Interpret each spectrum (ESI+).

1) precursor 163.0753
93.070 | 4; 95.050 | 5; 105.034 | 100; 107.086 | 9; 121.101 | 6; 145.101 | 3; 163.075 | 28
Ion formula C10H11O2+; adduct and structure open. (p = 1.00). Retention 453 s.

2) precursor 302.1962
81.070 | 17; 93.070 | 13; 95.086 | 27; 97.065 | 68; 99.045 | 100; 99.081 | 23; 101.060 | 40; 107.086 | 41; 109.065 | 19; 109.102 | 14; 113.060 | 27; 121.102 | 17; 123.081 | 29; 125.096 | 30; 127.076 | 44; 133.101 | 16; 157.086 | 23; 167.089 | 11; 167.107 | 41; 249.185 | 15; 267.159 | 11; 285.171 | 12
Ion formula C15H28NO5+; adduct and structure open. (p = 0.98). Retention 453 s.

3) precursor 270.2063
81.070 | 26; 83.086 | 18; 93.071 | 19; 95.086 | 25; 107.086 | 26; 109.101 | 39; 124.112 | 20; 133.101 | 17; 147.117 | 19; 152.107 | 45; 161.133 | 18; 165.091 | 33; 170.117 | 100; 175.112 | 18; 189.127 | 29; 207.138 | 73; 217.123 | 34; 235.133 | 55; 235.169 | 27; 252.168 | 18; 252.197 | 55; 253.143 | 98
Ion formula C15H28NO3+; adduct and structure open. (p = 1.00). Retention 453 s.

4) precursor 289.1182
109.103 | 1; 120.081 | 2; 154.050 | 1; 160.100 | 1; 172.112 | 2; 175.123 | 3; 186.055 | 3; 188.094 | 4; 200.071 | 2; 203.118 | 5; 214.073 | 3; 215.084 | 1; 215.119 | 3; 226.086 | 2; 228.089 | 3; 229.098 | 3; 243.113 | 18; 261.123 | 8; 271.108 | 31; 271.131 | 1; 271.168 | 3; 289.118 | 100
C15H17N2O4+; most likely C15H16N2O4 as [M+H]+. No structure assigned. (p = 0.98). Retention 457 s.

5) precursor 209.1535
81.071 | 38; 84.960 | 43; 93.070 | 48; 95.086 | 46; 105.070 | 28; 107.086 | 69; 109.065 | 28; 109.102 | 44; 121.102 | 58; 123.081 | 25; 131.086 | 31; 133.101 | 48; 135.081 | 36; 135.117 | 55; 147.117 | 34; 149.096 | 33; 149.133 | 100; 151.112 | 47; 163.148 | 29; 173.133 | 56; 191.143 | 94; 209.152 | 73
Unassigned. Retention 457 s.

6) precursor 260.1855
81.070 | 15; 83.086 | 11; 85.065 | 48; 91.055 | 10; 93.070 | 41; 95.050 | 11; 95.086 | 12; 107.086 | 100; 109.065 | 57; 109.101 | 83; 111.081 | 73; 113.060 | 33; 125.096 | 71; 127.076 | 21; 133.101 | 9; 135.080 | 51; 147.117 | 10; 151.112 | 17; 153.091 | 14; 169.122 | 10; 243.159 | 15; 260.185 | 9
Ion formula C13H26NO4+; adduct and structure open. (p = 1.00). Retention 457 s.

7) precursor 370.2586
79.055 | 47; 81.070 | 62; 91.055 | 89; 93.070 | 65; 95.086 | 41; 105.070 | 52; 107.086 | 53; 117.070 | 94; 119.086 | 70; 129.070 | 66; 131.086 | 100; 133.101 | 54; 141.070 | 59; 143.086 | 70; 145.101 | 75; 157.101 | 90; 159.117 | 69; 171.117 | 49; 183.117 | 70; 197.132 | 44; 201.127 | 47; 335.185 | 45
C20H36NO5+; most likely C20H32O5 as [M+NH4]+. No structure assigned. (p = 0.98). Retention 458 s.

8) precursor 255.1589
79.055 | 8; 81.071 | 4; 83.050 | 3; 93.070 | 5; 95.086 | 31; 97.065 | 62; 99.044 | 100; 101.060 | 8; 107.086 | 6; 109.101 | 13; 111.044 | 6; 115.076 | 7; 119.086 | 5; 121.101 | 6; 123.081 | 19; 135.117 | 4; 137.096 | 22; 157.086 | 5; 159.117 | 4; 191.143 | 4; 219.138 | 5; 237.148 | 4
Ion formula C14H23O4+; adduct and structure open. (p = 0.99). Retention 458 s.

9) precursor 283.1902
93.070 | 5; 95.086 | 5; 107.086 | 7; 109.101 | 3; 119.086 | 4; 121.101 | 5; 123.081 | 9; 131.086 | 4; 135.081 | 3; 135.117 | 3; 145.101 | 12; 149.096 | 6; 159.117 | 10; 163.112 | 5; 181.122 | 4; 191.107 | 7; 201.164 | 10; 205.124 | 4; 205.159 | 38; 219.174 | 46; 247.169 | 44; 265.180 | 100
C16H27O4+; most likely C16H26O4 as [M+H]+. No structure assigned. (p = 0.98). Retention 458 s.

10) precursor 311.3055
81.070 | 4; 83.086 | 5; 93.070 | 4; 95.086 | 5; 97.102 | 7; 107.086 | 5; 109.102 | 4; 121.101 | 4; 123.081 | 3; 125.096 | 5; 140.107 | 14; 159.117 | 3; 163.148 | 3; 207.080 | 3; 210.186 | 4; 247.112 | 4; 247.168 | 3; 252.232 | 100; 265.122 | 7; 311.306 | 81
Ion formula C19H39N2O+; adduct and structure open. (p = 0.97). Retention 459 s.

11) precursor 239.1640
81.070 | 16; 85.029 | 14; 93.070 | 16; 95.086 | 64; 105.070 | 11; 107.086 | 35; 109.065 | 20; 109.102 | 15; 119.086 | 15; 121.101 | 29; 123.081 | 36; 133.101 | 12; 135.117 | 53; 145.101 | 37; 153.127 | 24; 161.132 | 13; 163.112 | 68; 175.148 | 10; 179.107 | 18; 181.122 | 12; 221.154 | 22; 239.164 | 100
Ion formula C14H23O3+; adduct and structure open. (p = 1.00). Retention 459 s.

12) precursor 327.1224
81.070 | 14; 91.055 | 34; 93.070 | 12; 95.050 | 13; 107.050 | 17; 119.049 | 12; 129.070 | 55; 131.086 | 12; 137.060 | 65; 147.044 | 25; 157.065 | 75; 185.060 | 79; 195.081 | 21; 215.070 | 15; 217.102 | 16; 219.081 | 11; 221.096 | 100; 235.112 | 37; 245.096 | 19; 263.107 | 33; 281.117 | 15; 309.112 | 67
Ion formula C19H19O5+; adduct and structure open. (p = 1.00). Retention 460 s.

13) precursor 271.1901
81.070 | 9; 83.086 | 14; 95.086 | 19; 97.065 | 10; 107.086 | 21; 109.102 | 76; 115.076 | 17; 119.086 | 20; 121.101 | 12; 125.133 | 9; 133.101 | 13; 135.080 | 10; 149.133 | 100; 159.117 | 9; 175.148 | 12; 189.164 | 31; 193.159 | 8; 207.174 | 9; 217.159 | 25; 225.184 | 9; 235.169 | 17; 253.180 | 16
C15H27O4+; most likely C15H26O4 as [M+H]+. No structure assigned. (p = 0.92). Retention 460 s.

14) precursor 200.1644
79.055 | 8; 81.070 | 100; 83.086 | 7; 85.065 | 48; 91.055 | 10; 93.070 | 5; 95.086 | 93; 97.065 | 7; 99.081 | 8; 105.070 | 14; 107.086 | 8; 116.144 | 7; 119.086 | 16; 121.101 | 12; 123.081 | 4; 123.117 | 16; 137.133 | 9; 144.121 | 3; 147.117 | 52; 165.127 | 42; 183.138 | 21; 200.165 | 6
Ion formula C11H22NO2+; adduct and structure open. (p = 0.96). Retention 462 s.

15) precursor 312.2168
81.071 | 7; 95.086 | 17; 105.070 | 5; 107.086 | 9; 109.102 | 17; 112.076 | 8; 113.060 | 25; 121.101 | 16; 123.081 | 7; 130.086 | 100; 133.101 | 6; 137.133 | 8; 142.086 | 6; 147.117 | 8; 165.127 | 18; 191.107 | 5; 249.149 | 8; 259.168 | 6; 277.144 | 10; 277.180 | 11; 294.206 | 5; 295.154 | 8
Ion formula C17H30NO4+; adduct and structure open. (p = 0.99). Retention 463 s.

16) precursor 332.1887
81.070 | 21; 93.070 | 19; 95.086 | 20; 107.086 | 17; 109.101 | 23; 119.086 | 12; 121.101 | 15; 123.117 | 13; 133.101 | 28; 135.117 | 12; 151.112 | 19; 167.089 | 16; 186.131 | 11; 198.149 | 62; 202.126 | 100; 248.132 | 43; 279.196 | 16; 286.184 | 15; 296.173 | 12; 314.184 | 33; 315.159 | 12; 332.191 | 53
C16H30NO4S+; most likely C16H29NO4S as [M+H]+. No structure assigned. Class: Carboxylic acids and derivatives. (p = 0.80). Retention 464 s.

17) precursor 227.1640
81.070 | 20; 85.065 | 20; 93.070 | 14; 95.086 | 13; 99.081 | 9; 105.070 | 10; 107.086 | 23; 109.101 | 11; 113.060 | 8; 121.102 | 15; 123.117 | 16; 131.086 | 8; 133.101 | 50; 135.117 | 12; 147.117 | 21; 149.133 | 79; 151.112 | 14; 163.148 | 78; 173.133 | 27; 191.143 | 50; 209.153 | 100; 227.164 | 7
Ion formula C13H23O3+; adduct and structure open. (p = 1.00). Retention 464 s.

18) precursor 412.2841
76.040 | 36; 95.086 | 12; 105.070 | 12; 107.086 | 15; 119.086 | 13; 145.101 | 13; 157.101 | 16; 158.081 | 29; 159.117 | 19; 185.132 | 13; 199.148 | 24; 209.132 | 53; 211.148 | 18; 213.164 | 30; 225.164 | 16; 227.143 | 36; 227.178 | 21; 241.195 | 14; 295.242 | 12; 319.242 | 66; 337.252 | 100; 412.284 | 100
C26H38NO3+; most likely C26H41NO5 as [M+H-2H2O]+. No structure assigned. Class: Steroids and steroid derivatives. (p = 0.90). Retention 465 s.

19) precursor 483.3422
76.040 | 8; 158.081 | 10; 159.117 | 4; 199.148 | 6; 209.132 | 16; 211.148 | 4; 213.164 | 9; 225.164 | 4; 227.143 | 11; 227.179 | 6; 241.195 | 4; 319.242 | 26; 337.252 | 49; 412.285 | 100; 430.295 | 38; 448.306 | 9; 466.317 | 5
Neutral formula C26H43NO6 ([M+NH4]+); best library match glycocholic acid, SMILES CC(CCC(=O)NCC(=O)O)C1CCC2C3C(O)CC4CC(O)CCC4(C)C3CC(O)C12C. Stereochemistry is not determined. Compound class: Steroids and steroid derivatives. Retention 466 s.

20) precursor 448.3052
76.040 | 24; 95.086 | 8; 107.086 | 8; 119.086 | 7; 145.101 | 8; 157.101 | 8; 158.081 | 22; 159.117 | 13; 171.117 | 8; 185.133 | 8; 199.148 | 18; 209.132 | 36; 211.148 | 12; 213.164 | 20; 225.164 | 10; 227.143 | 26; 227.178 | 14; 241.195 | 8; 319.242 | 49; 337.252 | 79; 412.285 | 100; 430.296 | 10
Ion formula C26H42NO5+; adduct and structure open. Class: Steroids and steroid derivatives. (p = 1.00). Retention 466 s.

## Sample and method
Source given for the study: environmental samples
MS platform: Q Exactive
Preparation in this study: Seawater (400 mL) solid phase extraction on PPL cartridges, eluted with 100% methanol; reverse phase C18 LC-MS/MS on Q Exactive.
Extract: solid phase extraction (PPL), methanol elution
Depth (m): 15
Method: C18 reverse phase, Q Exactive
Material: seawater dissolved organic matter
Setting: nearshore
Title: DOM samples from Aruba 2019
Tags: dissolved organic matter
Repository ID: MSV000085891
